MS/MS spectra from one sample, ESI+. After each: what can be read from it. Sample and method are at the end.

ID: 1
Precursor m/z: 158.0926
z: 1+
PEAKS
57.034 | 2
70.065 | 63 "C4H8N+ loss of C2H4N2O2"
71.049 | 1 "C4H7O+ loss of C2H5N3O"
71.069 | 2
72.081 | 1 "C4H10N+ loss of C2H2N2O2"
84.045 | 1
84.081 | 2
86.060 | 1
87.055 | 1
95.060 | 1 "C5H7N2+ loss of CH5NO2"
96.044 | 1 "C5H6NO+ loss of CH6N2O"
97.076 | 1 "C5H9N2+ loss of CH3NO2"
98.060 | 2 "C5H8NO+ loss of CH4N2O"
98.975 | 1
99.044 | 1 "C5H7O2+ loss of CH5N3"
110.071 | 2
111.075 | 4
112.087 | 43 "C5H10N3+ loss of CH2O2"
113.071 | 18 "C5H9N2O+ loss of CH3NO"
114.055 | 5
114.091 | 1
115.087 | 6 "C5H11N2O+ loss of HNCO"
116.071 | 15 "C5H10NO2+ loss of CH2N2"
116.986 | 1
119.019 | 1
130.035 | 2
141.066 | 4 "C6H9N2O2+ loss of NH3"
158.093 | 100 "precursor"
END
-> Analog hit: Arginine | N=C(N)NCCCC(N)C(=O)O | [M+H]+ | delta -17.0265 | -H3N. That gives C6H12N3O2+. The scaffold is a hypothesis. Eluted at 13 s.

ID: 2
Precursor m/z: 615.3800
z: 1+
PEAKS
70.065 | 67 "C4H8N+"
72.081 | 95 "C4H10N+"
75.056 | 15 "C2H7N2O+"
84.044 | 15 "C4H6NO+"
84.081 | 65 "C5H10N+"
86.097 | 82 "C5H12N+"
101.071 | 47 "C4H9N2O+"
110.072 | 27 "C5H8N3+"
115.087 | 11 "C5H11N2O+"
129.102 | 100 "C6H13N2O+"
130.086 | 46 "C6H12NO2+"
147.113 | 59 "C6H15N2O2+"
157.133 | 13 "C8H17N2O+"
169.061 | 15 "C7H9N2O3+"
171.113 | 37 "C8H15N2O2+"
185.129 | 34 "C9H17N2O2+"
185.165 | 77 "C10H21N2O+"
186.088 | 57 "C7H12N3O3+"
186.123 | 11 "C8H16N3O2+"
201.122 | 9
213.160 | 44 "C11H21N2O2+"
214.118 | 31 "C9H16N3O3+"
218.150 | 56 "C9H20N3O3+"
256.166 | 27 "C12H22N3O3+"
329.182 | 11 "C14H25N4O5+"
381.729 | 9
403.231 | 27 "C16H31N6O6+"
615.383 | 83 "precursor"
END
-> Ion C27H51N8O8+, likely [M+H]+ of C27H50N8O8; structure open. (p = 0.98). Eluted at 26 s.

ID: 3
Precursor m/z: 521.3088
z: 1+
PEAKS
70.065 | 33 "C4H8N+"
84.045 | 7 "C4H6NO+"
84.081 | 45 "C5H10N+"
86.097 | 83 "C5H12N+"
87.055 | 6 "C3H7N2O+"
101.107 | 5 "C5H13N2+"
102.055 | 5 "C4H8NO2+"
104.053 | 4
110.072 | 23 "C5H8N3+"
116.071 | 6 "C5H10NO2+"
120.081 | 100 "C8H10N+"
129.102 | 100 "C6H13N2O+"
130.087 | 29 "C6H12NO2+"
130.105 | 4
136.076 | 6 "C8H10NO+"
147.113 | 44 "C6H15N2O2+"
173.129 | 5 "C8H17N2O2+"
184.108 | 4
198.126 | 4
209.092 | 27 "C10H13N2O3+"
226.119 | 32 "C10H16N3O3+"
233.165 | 46 "C14H21N2O+"
243.146 | 12 "C10H19N4O3+"
244.128 | 22 "C8H16N6O3+•"
244.166 | 16 "C11H22N3O3+"
261.157 | 80
375.204 | 5 "C19H27N4O4+ loss of C6H14N2O2"
521.312 | 36 "precursor"
END
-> The ion is C25H41N6O6+. (p = 0.99). Eluted at 30 s.

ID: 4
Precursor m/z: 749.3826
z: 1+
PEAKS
70.065 | 44 "C4H8N+"
72.081 | 7 "C4H10N+"
83.061 | 5 "C4H7N2+"
84.045 | 6 "C4H6NO+"
84.081 | 25 "C5H10N+"
96.097 | 3
101.107 | 4 "C5H13N2+"
129.102 | 33 "C6H13N2O+"
130.087 | 7 "C6H12NO2+"
136.076 | 58 "C8H10NO+"
147.113 | 34 "C6H15N2O2+"
155.118 | 4 "C8H15N2O+"
182.129 | 27 "C9H16N3O+"
183.113 | 40 "C9H15N2O2+"
200.139 | 37 "C9H18N3O2+"
210.125 | 6 "C10H16N3O2+"
226.156 | 21 "C11H20N3O2+"
228.134 | 5 "C10H18N3O3+"
244.165 | 100 "C11H22N3O3+"
251.150 | 4
279.098 | 9 "C13H15N2O5+"
388.019 | 4
425.522 | 4
488.212 | 4
520.519 | 4
697.410 | 6
722.873 | 4
END
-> Ion C34H53N8O11+, likely [M+H]+ of C34H52N8O11; structure open. Likely class: Polypeptides. (p = 0.97). Eluted at 32 s.

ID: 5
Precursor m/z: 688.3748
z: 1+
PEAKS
70.065 | 29 "C4H8N+"
72.081 | 14 "C4H10N+"
84.045 | 17 "C4H6NO+"
84.081 | 16 "C5H10N+"
86.097 | 49 "C5H12N+"
102.055 | 7 "C4H8NO2+"
110.071 | 6 "C5H8N3+"
129.102 | 15 "C6H13N2O+"
130.087 | 5 "C6H12NO2+"
132.054 | 5 "C5H7N3Na+"
147.113 | 8 "C6H15N2O2+"
155.082 | 4 "C7H11N2O2+"
159.092 | 5 "C10H11N2+"
175.119 | 4 "C6H15N4O2+"
183.113 | 6 "C9H15N2O2+"
231.122 | 6
244.165 | 5 "C11H22N3O3+"
245.077 | 4 "C9H13N2O6+"
344.207 | 21
401.227 | 7
414.271 | 5
447.232 | 62
493.226 | 4
514.312 | 52
560.314 | 32
561.326 | 5
643.354 | 12 "C29H48N8NaO7+ loss of CH3NO"
688.376 | 100 "precursor"
END
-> Ion C30H51N9NaO8+, likely [M+Na]+ of C30H51N9O8; structure open. (p = 0.90). Eluted at 144 s.

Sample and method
Organism: Mus musculus
Acquired on: Q Exactive
Sample metadata: extract: methanol-water (1:1); method: reverse phase C18, positive ESI, Q Exactive; material: colon
Dataset: ABX 3D Mouse Plates 1-16
